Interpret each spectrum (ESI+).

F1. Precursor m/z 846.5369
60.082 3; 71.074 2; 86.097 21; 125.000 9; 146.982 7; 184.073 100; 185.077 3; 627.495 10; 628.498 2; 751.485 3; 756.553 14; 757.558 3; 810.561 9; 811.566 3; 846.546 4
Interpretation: No confident match or formula. tR 333 s.

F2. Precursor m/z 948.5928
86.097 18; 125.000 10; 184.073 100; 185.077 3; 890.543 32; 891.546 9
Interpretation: Unassigned. tR 336 s.

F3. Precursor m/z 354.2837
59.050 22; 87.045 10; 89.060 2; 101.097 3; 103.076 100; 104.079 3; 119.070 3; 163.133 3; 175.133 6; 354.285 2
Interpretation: Peaks explained: 175.133 C9H19O3+, 103.076 C5H11O2+, 87.045 C4H7O2+, 59.050 C3H7O+. C17H40NO6+; most likely C17H36O6 as [M+NH4]+. No structure assigned. Likely class: Organooxygen compounds. tR 336 s.
Chance of each structure for C17H36O6 [M+NH4]+: 42% CCCCOCCOCCOCOCCOCCOCCCC; 58% none of these

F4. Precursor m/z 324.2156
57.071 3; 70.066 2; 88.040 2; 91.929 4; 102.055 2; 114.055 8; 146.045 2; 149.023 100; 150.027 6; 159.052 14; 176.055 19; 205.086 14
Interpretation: C18H30NO4+; most likely C18H26O4 as [M+NH4]+. No structure assigned. Likely class: Benzene and substituted derivatives. tR 337 s.

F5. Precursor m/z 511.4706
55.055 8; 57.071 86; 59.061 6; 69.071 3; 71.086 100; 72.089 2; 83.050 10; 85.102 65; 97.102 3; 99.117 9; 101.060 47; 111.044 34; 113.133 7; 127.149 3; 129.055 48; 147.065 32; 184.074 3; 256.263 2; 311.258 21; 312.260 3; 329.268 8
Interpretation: Ion formula C32H63O4+; adduct and structure open. Likely class: Fatty Acyls. tR 338 s.

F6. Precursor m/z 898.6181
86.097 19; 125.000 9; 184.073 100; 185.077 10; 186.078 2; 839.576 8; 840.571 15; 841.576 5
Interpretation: No confident match or formula. tR 339 s.

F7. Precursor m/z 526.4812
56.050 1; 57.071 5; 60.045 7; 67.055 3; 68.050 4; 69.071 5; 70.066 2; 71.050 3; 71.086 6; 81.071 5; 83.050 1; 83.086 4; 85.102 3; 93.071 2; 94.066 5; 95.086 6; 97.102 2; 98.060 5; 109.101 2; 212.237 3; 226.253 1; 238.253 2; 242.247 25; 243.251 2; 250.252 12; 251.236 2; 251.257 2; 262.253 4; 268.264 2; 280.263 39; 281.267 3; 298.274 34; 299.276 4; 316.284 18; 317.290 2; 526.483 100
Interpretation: Ion formula C32H64NO4+; adduct and structure open. tR 339 s.

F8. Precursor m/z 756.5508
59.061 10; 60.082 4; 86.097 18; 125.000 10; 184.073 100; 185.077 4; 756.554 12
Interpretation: Main product ions: 125.000 C2H6O4P+, 86.097 C5H12N+. phosphatidylcholine; PC 34:3; C42H78NO8P; [M+H]+. tR 341 s.

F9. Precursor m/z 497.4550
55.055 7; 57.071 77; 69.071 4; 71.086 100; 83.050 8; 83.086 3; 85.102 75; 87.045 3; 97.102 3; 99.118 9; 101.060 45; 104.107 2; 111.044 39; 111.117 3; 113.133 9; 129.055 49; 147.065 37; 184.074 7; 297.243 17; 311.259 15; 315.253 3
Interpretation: Assigned ions: 85.102 C6H13+, 71.086 C5H11+, 57.071 C4H9+. Ion formula C31H61O4+; adduct and structure open. Likely class: Fatty Acyls. tR 342 s.

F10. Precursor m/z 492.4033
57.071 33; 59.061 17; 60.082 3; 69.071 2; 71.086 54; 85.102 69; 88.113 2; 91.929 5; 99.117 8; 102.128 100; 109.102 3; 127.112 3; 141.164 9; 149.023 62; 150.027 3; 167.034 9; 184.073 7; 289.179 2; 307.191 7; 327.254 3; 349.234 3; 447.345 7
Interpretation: Assigned ions: 149.023 C8H5O3+, 85.102 C6H13+. Ion formula C30H54NO4+; adduct and structure open. Likely class: Benzene and substituted derivatives. tR 342 s.

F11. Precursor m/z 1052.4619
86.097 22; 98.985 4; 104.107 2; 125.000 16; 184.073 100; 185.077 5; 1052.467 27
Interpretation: Not annotated. tR 342 s.

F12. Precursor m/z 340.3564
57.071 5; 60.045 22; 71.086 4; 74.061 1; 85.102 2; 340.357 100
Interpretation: Ion formula C22H46NO+; adduct and structure open. tR 346 s.

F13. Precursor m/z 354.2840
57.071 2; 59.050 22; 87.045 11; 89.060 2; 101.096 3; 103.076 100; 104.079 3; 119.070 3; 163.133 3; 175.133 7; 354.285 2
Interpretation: Fragment formulas: 175.133 C9H19O3+, 103.076 C5H11O2+, 87.045 C4H7O2+, 59.050 C3H7O+. C17H40NO6+; most likely C17H36O6 as [M+NH4]+. No structure assigned. Likely class: Organooxygen compounds. tR 346 s.
Chance of each structure for C17H36O6 [M+NH4]+: 42% CCCCOCCOCCOCOCCOCCOCCCC; 58% none of these

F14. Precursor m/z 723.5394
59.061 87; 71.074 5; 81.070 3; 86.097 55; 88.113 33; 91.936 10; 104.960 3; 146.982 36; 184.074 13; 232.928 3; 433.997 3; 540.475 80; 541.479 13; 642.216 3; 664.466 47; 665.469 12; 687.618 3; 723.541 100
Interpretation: Main product ions: 86.097 C5H12N+, 59.061 C2H7N2+. Lipid SM 34:2;O2 (C39H77N2O6P, [M+Na]+); chains and positions are not fixed. tR 346 s.

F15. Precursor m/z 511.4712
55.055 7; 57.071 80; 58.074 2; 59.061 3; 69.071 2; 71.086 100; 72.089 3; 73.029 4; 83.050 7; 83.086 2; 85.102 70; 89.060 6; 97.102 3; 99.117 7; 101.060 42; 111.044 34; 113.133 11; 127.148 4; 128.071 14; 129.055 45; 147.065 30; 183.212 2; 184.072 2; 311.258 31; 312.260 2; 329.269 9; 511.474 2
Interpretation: Fragments: 129.055 C6H9O3+, 111.044 C6H7O2+, 101.060 C5H9O2+, 85.102 C6H13+, 71.086 C5H11+, 57.071 C4H9+. Ion formula C32H63O4+; adduct and structure open. Likely class: Fatty Acyls. tR 348 s.

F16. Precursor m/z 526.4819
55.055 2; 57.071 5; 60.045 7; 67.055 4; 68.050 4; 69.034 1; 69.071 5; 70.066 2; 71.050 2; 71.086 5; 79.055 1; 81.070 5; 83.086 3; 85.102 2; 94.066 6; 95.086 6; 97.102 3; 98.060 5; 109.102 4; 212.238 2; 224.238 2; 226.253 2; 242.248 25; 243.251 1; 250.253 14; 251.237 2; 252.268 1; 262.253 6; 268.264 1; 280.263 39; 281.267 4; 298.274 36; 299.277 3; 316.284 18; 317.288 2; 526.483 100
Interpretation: Main product ions: 316.284 C18H38NO3+, 298.274 C18H36NO2+, 280.263 C18H34NO+, 242.248 C15H32NO+. Ion formula C32H64NO4+; adduct and structure open. tR 350 s.

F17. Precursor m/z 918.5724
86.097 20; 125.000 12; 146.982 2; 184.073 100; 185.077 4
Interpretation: No confident match or formula. tR 351 s.

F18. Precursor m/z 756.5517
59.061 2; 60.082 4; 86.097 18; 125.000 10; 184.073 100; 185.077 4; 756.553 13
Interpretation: [M+H]+ of PC 34:3, C42H78NO8P (rule-based lipid annotation). Sum composition; the individual chains are not resolved. tR 351 s.

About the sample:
Source: Homo sapiens
Preparation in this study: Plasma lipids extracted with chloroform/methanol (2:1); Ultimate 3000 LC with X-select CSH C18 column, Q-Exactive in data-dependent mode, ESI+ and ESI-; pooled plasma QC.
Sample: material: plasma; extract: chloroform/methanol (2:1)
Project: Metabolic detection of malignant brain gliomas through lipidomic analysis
Tags: Malignant brain gliomas, Lipidomics
